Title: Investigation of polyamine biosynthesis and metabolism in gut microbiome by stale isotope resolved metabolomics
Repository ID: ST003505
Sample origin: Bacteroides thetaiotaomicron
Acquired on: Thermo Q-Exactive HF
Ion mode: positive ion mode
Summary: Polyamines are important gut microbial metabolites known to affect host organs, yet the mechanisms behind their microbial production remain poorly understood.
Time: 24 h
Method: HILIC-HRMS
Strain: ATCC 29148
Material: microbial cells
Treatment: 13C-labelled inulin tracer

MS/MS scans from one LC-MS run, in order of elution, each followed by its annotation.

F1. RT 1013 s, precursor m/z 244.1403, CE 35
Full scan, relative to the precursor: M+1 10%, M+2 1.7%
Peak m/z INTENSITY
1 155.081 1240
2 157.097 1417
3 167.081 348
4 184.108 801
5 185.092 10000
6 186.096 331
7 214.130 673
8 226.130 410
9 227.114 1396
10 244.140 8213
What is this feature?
Likely formula C9H17N5O3 ([M+H]+, ion C9H18N5O3+). Class: Carboxylic acids and derivatives. Confidence 1.00.
Assigned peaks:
155.081 C7H11N2O2+ loss of C2H7N3O
157.097 C7H13N2O2+ loss of C2H5N3O
184.108 C8H14N3O2+ loss of CH4N2O
185.092 C8H13N2O3+ loss of CH5N3
214.130 C8H16N5O2+ loss of CH2O
226.130 C9H16N5O2+ loss of H2O
227.114 C9H15N4O3+ loss of NH3
244.140 C9H18N5O3+ (precursor)
Ranked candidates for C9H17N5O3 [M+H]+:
N=C(N)NCCCC1NC(=O)C(CO)NC1=O (in silico) 0.11
not listed 0.89

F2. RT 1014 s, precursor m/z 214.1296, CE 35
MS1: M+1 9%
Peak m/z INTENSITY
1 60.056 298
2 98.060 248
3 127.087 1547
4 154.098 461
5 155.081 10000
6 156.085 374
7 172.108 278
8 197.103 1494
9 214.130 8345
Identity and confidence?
Composition C8H16N5O2+; not identified further. Class: Carboxylic acids and derivatives. Confidence 1.00.
Assigned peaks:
127.087 C6H11N2O+ loss of C2H5N3O
154.098 C7H12N3O+ loss of CH4N2O
155.081 C7H11N2O2+ loss of CH5N3
197.103 C8H13N4O2+ loss of NH3
214.130 C8H16N5O2+ (precursor)

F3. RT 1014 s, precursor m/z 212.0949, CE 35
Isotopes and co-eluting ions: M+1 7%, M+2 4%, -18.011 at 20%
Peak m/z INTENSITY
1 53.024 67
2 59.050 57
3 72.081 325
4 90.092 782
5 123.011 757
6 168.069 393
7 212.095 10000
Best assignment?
Composition C7H18NO4S+; not identified further. Class: Organic sulfonic acids and derivatives. Confidence 1.00.
Assigned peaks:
59.050 C3H7O+
72.081 C4H10N+
90.092 C4H12NO+
123.011 C3H7O3S+ loss of C4H11NO
168.069 C5H14NO3S+ loss of C2H4O
212.095 C7H18NO4S+ (precursor)

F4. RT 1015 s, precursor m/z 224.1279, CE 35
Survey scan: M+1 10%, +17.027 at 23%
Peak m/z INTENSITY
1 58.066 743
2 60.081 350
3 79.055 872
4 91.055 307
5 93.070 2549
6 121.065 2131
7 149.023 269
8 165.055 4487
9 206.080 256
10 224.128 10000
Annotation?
Composition C12H18NO3+; not identified further. Confidence 1.00.
Assigned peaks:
58.066 C3H8N+
60.081 C3H10N+
79.055 C6H7+
91.055 C7H7+
93.070 C7H9+
121.065 C8H9O+
165.055 C9H9O3+ loss of C3H9N
224.128 C12H18NO3+ (precursor)
Ranked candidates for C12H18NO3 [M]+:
tyrosine betaine, C[N+](C)(C)C(Cc1ccc(O)cc1)C(=O)O 0.10
C[N+](C)(C)CC(OC(=O)O)c1ccccc1 (in silico) 0.05
not listed 0.85

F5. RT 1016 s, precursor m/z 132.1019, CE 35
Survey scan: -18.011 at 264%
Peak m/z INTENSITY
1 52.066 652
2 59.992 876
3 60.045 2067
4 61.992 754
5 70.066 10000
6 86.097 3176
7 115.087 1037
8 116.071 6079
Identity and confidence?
Likely formula C6H13NO2 ([M+H]+, ion C6H14NO2+). Confidence 0.93.
Assigned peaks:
60.045 C2H6NO+ loss of C4H8O
70.066 C4H8N+ loss of C2H6O2
86.097 C5H12N+ loss of CH2O2
116.071 C5H10NO2+ loss of CH4

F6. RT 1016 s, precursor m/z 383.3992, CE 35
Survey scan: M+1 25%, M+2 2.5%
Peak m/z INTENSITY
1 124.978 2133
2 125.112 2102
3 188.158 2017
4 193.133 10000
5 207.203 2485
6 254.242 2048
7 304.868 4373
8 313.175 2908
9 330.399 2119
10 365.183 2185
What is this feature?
No confident match or formula.

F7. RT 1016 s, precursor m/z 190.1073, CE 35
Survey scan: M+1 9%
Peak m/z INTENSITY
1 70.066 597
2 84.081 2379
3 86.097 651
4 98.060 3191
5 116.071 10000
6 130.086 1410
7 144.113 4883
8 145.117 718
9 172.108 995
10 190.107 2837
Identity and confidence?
Composition C8H16NO4+; not identified further. Class: Carboxylic acids and derivatives. Confidence 1.00.
Assigned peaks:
70.066 C4H8N+
84.081 C5H10N+
86.097 C5H12N+
98.060 C5H8NO+ loss of C3H8O3
116.071 C5H10NO2+ loss of C3H6O2
130.086 C6H12NO2+ loss of C2H4O2
190.107 C8H16NO4+ (precursor)

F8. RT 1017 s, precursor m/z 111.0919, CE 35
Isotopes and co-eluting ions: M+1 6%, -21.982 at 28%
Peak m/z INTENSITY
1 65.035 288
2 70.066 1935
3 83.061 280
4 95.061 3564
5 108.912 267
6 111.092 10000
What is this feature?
Composition C6H11N2+; not identified further. Confidence 0.99.
Assigned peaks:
70.066 C4H8N+ loss of C2H3N
83.061 C4H7N2+ loss of C2H4
95.061 C5H7N2+ loss of CH4
111.092 C6H11N2+ (precursor)

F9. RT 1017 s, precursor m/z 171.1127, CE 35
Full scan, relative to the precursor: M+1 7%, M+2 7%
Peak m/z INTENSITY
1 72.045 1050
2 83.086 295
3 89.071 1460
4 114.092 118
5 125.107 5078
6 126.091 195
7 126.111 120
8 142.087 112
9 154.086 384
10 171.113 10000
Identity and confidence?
Composition C8H15N2O2+; not identified further. Confidence 0.99.
Assigned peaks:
72.045 C3H6NO+ loss of C5H9NO
83.086 C6H11+ loss of C2H4N2O2
89.071 C3H9N2O+ loss of C5H6O
125.107 C7H13N2+ loss of CH2O2
154.086 C8H12NO2+ loss of NH3
171.113 C8H15N2O2+ (precursor)

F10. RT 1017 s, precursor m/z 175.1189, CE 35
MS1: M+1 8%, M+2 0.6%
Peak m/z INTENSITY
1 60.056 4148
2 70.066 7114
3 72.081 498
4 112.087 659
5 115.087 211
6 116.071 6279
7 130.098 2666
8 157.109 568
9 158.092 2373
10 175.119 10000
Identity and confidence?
Arginine, C6H14N4O2, [M+H]+, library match (level 2). SMILES N=C(N)NCCCC(N)C(=O)O. (Organic acids and derivatives > Carboxylic acids and derivatives).
Assigned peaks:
70.066 C4H8N+
72.081 C4H10N+
112.087 C5H10N3+ loss of CH5NO2
115.087 C5H11N2O+ loss of CH4N2O
116.071 C5H10NO2+ from *CCCC(N)C(=O)O
130.098 C5H12N3O+ loss of CH3NO
157.109 C6H13N4O+ loss of H2O
158.092 C6H12N3O2+ loss of NH3
175.119 C6H15N4O2+ (precursor)

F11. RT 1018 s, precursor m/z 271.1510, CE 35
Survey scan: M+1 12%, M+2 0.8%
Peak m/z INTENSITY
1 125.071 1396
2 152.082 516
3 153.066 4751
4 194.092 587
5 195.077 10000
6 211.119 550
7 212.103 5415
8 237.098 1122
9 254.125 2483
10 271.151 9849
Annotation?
Likely formula C10H18N6O3 ([M+H]+, ion C10H19N6O3+). Class: Carboxylic acids and derivatives. Confidence 0.96.
Assigned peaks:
125.071 C6H9N2O+
152.082 C7H10N3O+
153.066 C7H9N2O2+
194.092 C9H12N3O2+ loss of CH7N3O
211.119 C9H15N4O2+ loss of CH4N2O
212.103 C9H14N3O3+ loss of CH5N3
254.125 C10H16N5O3+ loss of NH3
271.151 C10H19N6O3+ (precursor)
Ranked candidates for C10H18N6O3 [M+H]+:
N=C(N)NCCCC1NC(=O)C(CC(N)=O)NC1=O (in silico) 0.13
not listed 0.87

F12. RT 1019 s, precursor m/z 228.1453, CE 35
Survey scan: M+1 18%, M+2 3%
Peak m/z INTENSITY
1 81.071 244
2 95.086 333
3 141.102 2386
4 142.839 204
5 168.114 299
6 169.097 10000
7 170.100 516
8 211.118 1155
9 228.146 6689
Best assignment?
Likely formula C9H17N5O2 ([M+H]+, ion C9H18N5O2+). Class: Carboxylic acids and derivatives. Confidence 0.98.
Assigned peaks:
141.102 C7H13N2O+ loss of C2H5N3O
169.097 C8H13N2O2+ loss of CH5N3
228.146 C9H18N5O2+ (precursor)
Ranked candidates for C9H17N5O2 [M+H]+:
CC1NC(=O)C(CCCNC(=N)N)NC1=O (in silico) 0.15
CCN1C(=O)NC(=O)C1CCCN=C(N)N 0.03
not listed 0.82

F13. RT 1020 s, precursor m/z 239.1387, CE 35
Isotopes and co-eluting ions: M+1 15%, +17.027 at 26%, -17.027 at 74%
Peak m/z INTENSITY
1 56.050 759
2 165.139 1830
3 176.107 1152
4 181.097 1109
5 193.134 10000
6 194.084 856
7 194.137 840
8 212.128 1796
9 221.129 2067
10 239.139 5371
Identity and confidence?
Composition C12H19N2O3+; not identified further. Class: Carboxylic acids and derivatives. Confidence 0.98.
Assigned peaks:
56.050 C3H6N+
165.139 C10H17N2+ loss of C2H2O3
176.107 C11H14NO+ loss of CH5NO2
181.097 C9H13N2O2+ loss of C3H6O
193.134 C11H17N2O+ loss of CH2O2
212.128 C11H18NO3+ loss of HCN
221.129 C12H17N2O2+ loss of H2O
239.139 C12H19N2O3+ (precursor)
Ranked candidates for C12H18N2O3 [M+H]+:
O=C(O)C1C2CNCC(C2)C2CCCC(=O)N21 0.04
2-amino-6-(2-formyl-5-methylpyrrol-1-yl)hexanoic acid, Cc1ccc(C=O)n1CCCCC(N)C(=O)O (in silico) 0.04
O=C(O)C1CC2(CN1)CC1(CCCC1)NC2=O 0.03
not listed 0.89

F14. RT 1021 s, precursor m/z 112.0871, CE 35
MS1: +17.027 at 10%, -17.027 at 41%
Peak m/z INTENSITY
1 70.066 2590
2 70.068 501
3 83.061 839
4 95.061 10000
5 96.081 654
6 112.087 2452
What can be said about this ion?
Likely formula C5H9N3 ([M+H]+, ion C5H10N3+). Confidence 0.99.
Assigned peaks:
70.066 C4H8N+ loss of CH2N2
83.061 C4H7N2+ loss of CH3N
95.061 C5H7N2+ loss of NH3
112.087 C5H10N3+ (precursor)
Ranked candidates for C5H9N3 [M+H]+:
Histamine, NCCc1c[nH]cn1 0.43
not listed 0.57

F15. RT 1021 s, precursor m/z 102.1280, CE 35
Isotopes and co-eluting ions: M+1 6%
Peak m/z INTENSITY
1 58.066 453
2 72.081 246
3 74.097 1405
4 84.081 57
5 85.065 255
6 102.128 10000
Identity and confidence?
Likely formula C6H15N ([M+H]+, ion C6H16N+). Class: Organonitrogen compounds. Confidence 0.91.
Assigned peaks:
58.066 C3H8N+ loss of C3H8
72.081 C4H10N+ loss of C2H6
74.097 C4H12N+ loss of C2H4
102.128 C6H16N+ (precursor)
Ranked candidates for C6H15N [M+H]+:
Triethylamine, CCN(CC)CC 0.45
not listed 0.55

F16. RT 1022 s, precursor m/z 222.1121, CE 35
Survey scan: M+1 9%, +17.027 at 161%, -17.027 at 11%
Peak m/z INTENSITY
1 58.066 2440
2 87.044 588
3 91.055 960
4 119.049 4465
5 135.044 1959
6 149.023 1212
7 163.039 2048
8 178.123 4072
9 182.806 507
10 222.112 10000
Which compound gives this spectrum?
Composition C12H16NO3+; not identified further. Confidence 1.00.
Assigned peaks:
58.066 C3H8N+
87.044 C4H7O2+
91.055 C7H7+
119.049 C8H7O+
135.044 C8H7O2+ loss of C4H9NO
149.023 C8H5O3+ loss of C4H11N
163.039 C9H7O3+ loss of C3H9N
178.123 C11H16NO+ loss of CO2
222.112 C12H16NO3+ (precursor)
Ranked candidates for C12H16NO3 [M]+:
C[N+](C)(C)CC(=O)c1ccc(C(=O)O)cc1 (in silico) 0.09
C[N+](C)(C)C(C(=O)O)C(=O)c1ccccc1 (in silico) 0.07
not listed 0.84

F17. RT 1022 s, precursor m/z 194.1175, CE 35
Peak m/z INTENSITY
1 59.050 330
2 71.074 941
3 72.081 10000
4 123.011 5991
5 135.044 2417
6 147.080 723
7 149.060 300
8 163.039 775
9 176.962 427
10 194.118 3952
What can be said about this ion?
Composition C11H16NO2+; not identified further. Confidence 1.00.
Assigned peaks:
72.081 C4H10N+
135.044 C8H7O2+ loss of C3H9N
147.080 C10H11O+ loss of CH5NO
194.118 C11H16NO2+ (precursor)

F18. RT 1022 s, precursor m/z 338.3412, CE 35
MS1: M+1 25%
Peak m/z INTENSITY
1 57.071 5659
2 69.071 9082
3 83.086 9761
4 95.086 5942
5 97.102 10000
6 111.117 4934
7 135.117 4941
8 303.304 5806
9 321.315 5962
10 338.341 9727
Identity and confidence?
Composition C22H44NO+; not identified further. Class: Fatty Acyls. Confidence 1.00.
Assigned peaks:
57.071 C4H9+
69.071 C5H9+
83.086 C6H11+
95.086 C7H11+
97.102 C7H13+
111.117 C8H15+
135.117 C10H15+
303.304 C22H39+ loss of H2O + NH3
321.315 C22H41O+ loss of NH3
338.341 C22H44NO+ (precursor)

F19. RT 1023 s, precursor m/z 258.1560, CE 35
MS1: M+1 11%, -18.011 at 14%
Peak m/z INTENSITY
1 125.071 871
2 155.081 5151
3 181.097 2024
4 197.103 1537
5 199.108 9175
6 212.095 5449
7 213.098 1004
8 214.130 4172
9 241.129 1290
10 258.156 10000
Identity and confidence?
Likely formula C10H19N5O3 ([M+H]+, ion C10H20N5O3+). Confidence 0.95.
Assigned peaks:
125.071 C6H9N2O+
155.081 C7H11N2O2+
181.097 C9H13N2O2+ loss of CH7N3O
197.103 C8H13N4O2+ loss of C2H7NO
199.108 C9H15N2O3+ loss of CH5N3
214.130 C8H16N5O2+ loss of C2H4O
258.156 C10H20N5O3+ (precursor)
Ranked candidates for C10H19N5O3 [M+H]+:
CC(O)C1NC(=O)C(CCCNC(=N)N)NC1=O (in silico) 0.13
not listed 0.87

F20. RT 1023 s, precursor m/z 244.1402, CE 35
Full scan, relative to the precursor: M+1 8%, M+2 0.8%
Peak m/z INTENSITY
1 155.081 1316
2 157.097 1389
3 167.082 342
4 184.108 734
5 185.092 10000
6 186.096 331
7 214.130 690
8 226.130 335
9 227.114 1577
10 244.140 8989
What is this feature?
Likely formula C9H17N5O3 ([M+H]+, ion C9H18N5O3+). Class: Carboxylic acids and derivatives. Confidence 1.00.
Assigned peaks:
155.081 C7H11N2O2+ loss of C2H7N3O
157.097 C7H13N2O2+ loss of C2H5N3O
184.108 C8H14N3O2+ loss of CH4N2O
185.092 C8H13N2O3+ loss of CH5N3
214.130 C8H16N5O2+ loss of CH2O
227.114 C9H15N4O3+ loss of NH3
244.140 C9H18N5O3+ (precursor)
Ranked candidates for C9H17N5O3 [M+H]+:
N=C(N)NCCCC1NC(=O)C(CO)NC1=O (in silico) 0.11
not listed 0.89

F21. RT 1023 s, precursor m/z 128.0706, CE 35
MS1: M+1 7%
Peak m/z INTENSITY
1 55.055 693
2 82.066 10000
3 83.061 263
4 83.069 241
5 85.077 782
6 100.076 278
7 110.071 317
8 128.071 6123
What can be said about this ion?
Composition C6H10NO2+; not identified further. Confidence 1.00.
Assigned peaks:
55.055 C4H7+ loss of C2H3NO2
82.066 C5H8N+ loss of CH2O2
128.071 C6H10NO2+ (precursor)
Ranked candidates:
O=C(O)C1=NCCCC1 as [M+H]+ 0.17
Isoguvacine, O=C(O)C1=CCNCC1 as [M+H]+ 0.07
O=C(O)C1CCC(O)CN1 as [M+H-H2O]+ 0.04
4-Methylene-proline, C=C1CNC(C(=O)O)C1 as [M+H]+ 0.04
not listed 0.68

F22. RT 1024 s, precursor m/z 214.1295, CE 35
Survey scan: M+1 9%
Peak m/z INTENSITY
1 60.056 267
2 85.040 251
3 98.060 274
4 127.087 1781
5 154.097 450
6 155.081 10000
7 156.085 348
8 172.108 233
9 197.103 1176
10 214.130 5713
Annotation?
Composition C8H16N5O2+; not identified further. Class: Carboxylic acids and derivatives. Confidence 1.00.
Assigned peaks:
127.087 C6H11N2O+ loss of C2H5N3O
154.097 C7H12N3O+ loss of CH4N2O
155.081 C7H11N2O2+ loss of CH5N3
197.103 C8H13N4O2+ loss of NH3
214.130 C8H16N5O2+ (precursor)

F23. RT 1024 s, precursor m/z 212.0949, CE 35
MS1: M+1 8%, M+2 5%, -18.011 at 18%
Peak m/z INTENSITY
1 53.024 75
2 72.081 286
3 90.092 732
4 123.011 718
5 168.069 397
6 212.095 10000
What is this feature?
Composition C7H18NO4S+; not identified further. Class: Organic sulfonic acids and derivatives. Confidence 1.00.
Assigned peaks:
72.081 C4H10N+
90.092 C4H12NO+
123.011 C3H7O3S+ loss of C4H11NO
168.069 C5H14NO3S+ loss of C2H4O
212.095 C7H18NO4S+ (precursor)

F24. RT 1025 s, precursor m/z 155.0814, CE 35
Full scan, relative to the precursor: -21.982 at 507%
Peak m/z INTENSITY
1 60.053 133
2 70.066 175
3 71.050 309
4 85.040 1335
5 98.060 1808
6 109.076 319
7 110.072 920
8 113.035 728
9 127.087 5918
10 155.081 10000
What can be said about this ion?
Composition C7H11N2O2+; not identified further. Possibly formed in the source. Confidence 1.00.
Assigned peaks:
71.050 C4H7O+ loss of C3H4N2O
85.040 C3H5N2O+ loss of C4H6O
98.060 C5H8NO+ loss of C2H3NO
109.076 C6H9N2+ loss of CH2O2
113.035 C4H5N2O2+ loss of C3H6
127.087 C6H11N2O+ loss of CO
155.081 C7H11N2O2+ (precursor)

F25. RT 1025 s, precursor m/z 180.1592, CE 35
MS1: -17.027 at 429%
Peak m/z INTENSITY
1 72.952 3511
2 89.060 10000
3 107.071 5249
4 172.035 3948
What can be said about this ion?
Composition C8H22NO3+; not identified further. Confidence 0.95.
Assigned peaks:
89.060 C4H9O2+ loss of C4H13NO
107.071 C4H11O3+ loss of C4H11N

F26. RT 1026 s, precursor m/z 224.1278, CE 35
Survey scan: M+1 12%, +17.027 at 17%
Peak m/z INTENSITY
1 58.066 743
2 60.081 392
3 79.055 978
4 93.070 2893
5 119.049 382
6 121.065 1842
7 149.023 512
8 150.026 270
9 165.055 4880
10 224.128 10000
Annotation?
Composition C12H18NO3+; not identified further. Confidence 1.00.
Assigned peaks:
58.066 C3H8N+
60.081 C3H10N+
79.055 C6H7+
93.070 C7H9+
119.049 C8H7O+
121.065 C8H9O+
165.055 C9H9O3+ loss of C3H9N
224.128 C12H18NO3+ (precursor)
Ranked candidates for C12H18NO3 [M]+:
tyrosine betaine, C[N+](C)(C)C(Cc1ccc(O)cc1)C(=O)O 0.10
C[N+](C)(C)CC(OC(=O)O)c1ccccc1 (in silico) 0.05
not listed 0.85

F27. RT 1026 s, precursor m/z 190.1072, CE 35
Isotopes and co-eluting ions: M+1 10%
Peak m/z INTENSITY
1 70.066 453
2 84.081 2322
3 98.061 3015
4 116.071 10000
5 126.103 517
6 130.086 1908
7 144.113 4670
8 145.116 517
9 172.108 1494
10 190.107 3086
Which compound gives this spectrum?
Composition C8H16NO4+; not identified further. Class: Carboxylic acids and derivatives. Confidence 1.00.
Assigned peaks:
70.066 C4H8N+
84.081 C5H10N+
98.061 C5H8NO+ loss of C3H8O3
116.071 C5H10NO2+ loss of C3H6O2
130.086 C6H12NO2+ loss of C2H4O2
190.107 C8H16NO4+ (precursor)

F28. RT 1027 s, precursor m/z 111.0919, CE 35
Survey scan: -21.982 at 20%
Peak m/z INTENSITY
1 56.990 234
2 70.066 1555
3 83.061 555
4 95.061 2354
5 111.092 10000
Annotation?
Composition C6H11N2+; not identified further. Confidence 0.99.
Assigned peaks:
70.066 C4H8N+ loss of C2H3N
83.061 C4H7N2+ loss of C2H4
95.061 C5H7N2+ loss of CH4
111.092 C6H11N2+ (precursor)

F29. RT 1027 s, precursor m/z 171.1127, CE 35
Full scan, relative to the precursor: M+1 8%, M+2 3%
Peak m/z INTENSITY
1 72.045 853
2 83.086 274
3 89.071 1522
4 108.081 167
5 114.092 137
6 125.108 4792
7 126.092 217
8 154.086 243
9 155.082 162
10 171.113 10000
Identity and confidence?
Composition C8H15N2O2+; not identified further. Confidence 0.99.
Assigned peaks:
72.045 C3H6NO+ loss of C5H9NO
83.086 C6H11+ loss of C2H4N2O2
89.071 C3H9N2O+ loss of C5H6O
125.108 C7H13N2+ loss of CH2O2
126.092 C7H12NO+ loss of CH3NO
154.086 C8H12NO2+ loss of NH3
171.113 C8H15N2O2+ (precursor)

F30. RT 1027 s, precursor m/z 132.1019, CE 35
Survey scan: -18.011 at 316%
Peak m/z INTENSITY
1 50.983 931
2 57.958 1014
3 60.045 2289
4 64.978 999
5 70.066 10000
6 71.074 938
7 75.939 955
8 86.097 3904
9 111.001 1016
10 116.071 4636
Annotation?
Likely formula C6H13NO2 ([M+H]+, ion C6H14NO2+). Confidence 0.96.
Assigned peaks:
60.045 C2H6NO+ loss of C4H8O
70.066 C4H8N+ loss of C2H6O2
86.097 C5H12N+ loss of CH2O2
116.071 C5H10NO2+ loss of CH4
Ranked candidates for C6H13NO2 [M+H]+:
Leucine, CC(C)CC(N)C(=O)O 0.17
Isoleucine, CCC(C)C(N)C(=O)O 0.05
not listed 0.78

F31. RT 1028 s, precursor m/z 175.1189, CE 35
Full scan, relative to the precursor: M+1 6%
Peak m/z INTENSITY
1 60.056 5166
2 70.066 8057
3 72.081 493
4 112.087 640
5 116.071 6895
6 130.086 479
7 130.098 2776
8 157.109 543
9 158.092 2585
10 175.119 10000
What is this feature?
[M+H]+, C6H14N4O2, N=C(N)NCCCC(N)C(=O)O, Arginine [level 2] Regioisomers cannot be ruled out by MS2. Compound class: Carboxylic acids and derivatives.
Assigned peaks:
70.066 C4H8N+
72.081 C4H10N+
112.087 C5H10N3+ loss of CH5NO2
116.071 C5H10NO2+ from *CCCC(N)C(=O)O
130.098 C5H12N3O+ loss of CH3NO
157.109 C6H13N4O+ loss of H2O
158.092 C6H12N3O2+ loss of NH3
175.119 C6H15N4O2+ (precursor)

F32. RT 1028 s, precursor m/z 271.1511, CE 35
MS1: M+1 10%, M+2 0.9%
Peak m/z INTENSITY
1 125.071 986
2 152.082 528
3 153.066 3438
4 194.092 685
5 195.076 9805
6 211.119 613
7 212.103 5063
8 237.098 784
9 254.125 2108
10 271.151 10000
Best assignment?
Likely formula C10H18N6O3 ([M+H]+, ion C10H19N6O3+). Class: Carboxylic acids and derivatives. Confidence 0.96.
Assigned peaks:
125.071 C6H9N2O+
152.082 C7H10N3O+
153.066 C7H9N2O2+
194.092 C9H12N3O2+ loss of CH7N3O
211.119 C9H15N4O2+ loss of CH4N2O
212.103 C9H14N3O3+ loss of CH5N3
254.125 C10H16N5O3+ loss of NH3
271.151 C10H19N6O3+ (precursor)
Ranked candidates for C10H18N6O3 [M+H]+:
N=C(N)NCCCC1NC(=O)C(CC(N)=O)NC1=O (in silico) 0.13
not listed 0.87

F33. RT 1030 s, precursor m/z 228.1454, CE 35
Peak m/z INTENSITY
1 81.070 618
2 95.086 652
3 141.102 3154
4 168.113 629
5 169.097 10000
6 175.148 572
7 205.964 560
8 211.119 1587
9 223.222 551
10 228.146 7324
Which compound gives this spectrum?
Likely formula C9H17N5O2 ([M+H]+, ion C9H18N5O2+). Class: Carboxylic acids and derivatives. Confidence 0.96.
Assigned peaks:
81.070 C6H9+
141.102 C7H13N2O+ loss of C2H5N3O
168.113 C8H14N3O+ loss of CH4N2O
169.097 C8H13N2O2+ loss of CH5N3
211.119 C9H15N4O2+ loss of NH3
228.146 C9H18N5O2+ (precursor)
Ranked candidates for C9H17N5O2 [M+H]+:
CC1NC(=O)C(CCCNC(=N)N)NC1=O (in silico) 0.15
CCN1C(=O)NC(=O)C1CCCN=C(N)N 0.03
not listed 0.82

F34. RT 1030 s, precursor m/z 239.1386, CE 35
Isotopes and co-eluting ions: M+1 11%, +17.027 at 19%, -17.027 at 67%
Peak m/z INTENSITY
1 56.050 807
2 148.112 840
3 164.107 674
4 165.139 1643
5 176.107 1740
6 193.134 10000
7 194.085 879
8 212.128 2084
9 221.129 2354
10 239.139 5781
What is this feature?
Composition C12H19N2O3+; not identified further. Class: Carboxylic acids and derivatives. Confidence 0.98.
Assigned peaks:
56.050 C3H6N+
148.112 C10H14N+ loss of C2H5NO3
164.107 C10H14NO+ loss of C2H5NO2
165.139 C10H17N2+ loss of C2H2O3
176.107 C11H14NO+ loss of CH5NO2
193.134 C11H17N2O+ loss of CH2O2
212.128 C11H18NO3+ loss of HCN
221.129 C12H17N2O2+ loss of H2O
239.139 C12H19N2O3+ (precursor)

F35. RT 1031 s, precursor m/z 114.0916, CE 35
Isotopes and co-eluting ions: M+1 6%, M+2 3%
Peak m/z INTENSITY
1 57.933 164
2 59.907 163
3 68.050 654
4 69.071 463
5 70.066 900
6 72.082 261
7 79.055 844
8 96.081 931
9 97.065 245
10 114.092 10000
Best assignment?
Composition C6H12NO+; not identified further. Confidence 0.99.
Assigned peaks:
68.050 C4H6N+ loss of C2H6O
69.071 C5H9+ loss of CH3NO
70.066 C4H8N+ loss of C2H4O
72.082 C4H10N+ loss of C2H2O
79.055 C6H7+ loss of H2O + NH3
96.081 C6H10N+ loss of H2O
97.065 C6H9O+ loss of NH3
114.092 C6H12NO+ (precursor)

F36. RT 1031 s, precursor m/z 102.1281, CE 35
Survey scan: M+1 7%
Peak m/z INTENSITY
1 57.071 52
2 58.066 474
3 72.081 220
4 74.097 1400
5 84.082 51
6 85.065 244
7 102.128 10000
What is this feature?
Likely formula C6H15N ([M+H]+, ion C6H16N+). Class: Organonitrogen compounds. Confidence 0.92.
Assigned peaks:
58.066 C3H8N+ loss of C3H8
72.081 C4H10N+ loss of C2H6
74.097 C4H12N+ loss of C2H4
102.128 C6H16N+ (precursor)
Ranked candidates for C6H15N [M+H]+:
Triethylamine, CCN(CC)CC 0.45
not listed 0.55

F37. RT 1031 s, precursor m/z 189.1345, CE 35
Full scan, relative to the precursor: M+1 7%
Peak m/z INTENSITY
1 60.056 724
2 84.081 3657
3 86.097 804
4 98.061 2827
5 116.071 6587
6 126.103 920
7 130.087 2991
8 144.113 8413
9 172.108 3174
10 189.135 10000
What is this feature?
Likely formula C7H16N4O2 ([M+H]+, ion C7H17N4O2+). Class: Carboxylic acids and derivatives. Confidence 0.96.
Assigned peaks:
84.081 C5H10N+
86.097 C5H12N+
98.061 C5H8NO+ loss of C2H9N3O
116.071 C5H10NO2+ loss of C2H7N3
126.103 C6H12N3+ loss of CH5NO2
130.087 C6H12NO2+ loss of CH5N3
144.113 C6H14N3O+ loss of CH3NO
172.108 C7H14N3O2+ loss of NH3
189.135 C7H17N4O2+ (precursor)
Ranked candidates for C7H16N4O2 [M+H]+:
Homoarginine, N=C(N)NCCCCC(N)C(=O)O 0.19
3-methyl arginine, CC(CCN=C(N)N)C(N)C(=O)O 0.05
5-(diaminomethylideneamino)-2-(methylamino)pentanoic acid, CNC(CCCN=C(N)N)C(=O)O 0.04
not listed 0.72

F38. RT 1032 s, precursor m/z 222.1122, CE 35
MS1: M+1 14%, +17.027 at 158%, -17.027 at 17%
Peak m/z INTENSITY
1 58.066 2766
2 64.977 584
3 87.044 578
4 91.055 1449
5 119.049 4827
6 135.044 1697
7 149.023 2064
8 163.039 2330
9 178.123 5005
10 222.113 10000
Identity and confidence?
Composition C12H16NO3+; not identified further. Confidence 1.00.
Assigned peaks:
58.066 C3H8N+
87.044 C4H7O2+
91.055 C7H7+
119.049 C8H7O+
135.044 C8H7O2+ loss of C4H9NO
149.023 C8H5O3+ loss of C4H11N
163.039 C9H7O3+ loss of C3H9N
178.123 C11H16NO+ loss of CO2
222.113 C12H16NO3+ (precursor)
Ranked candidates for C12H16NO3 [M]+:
C[N+](C)(C)CC(=O)c1ccc(C(=O)O)cc1 (in silico) 0.09
C[N+](C)(C)C(C(=O)O)C(=O)c1ccccc1 (in silico) 0.07
not listed 0.84
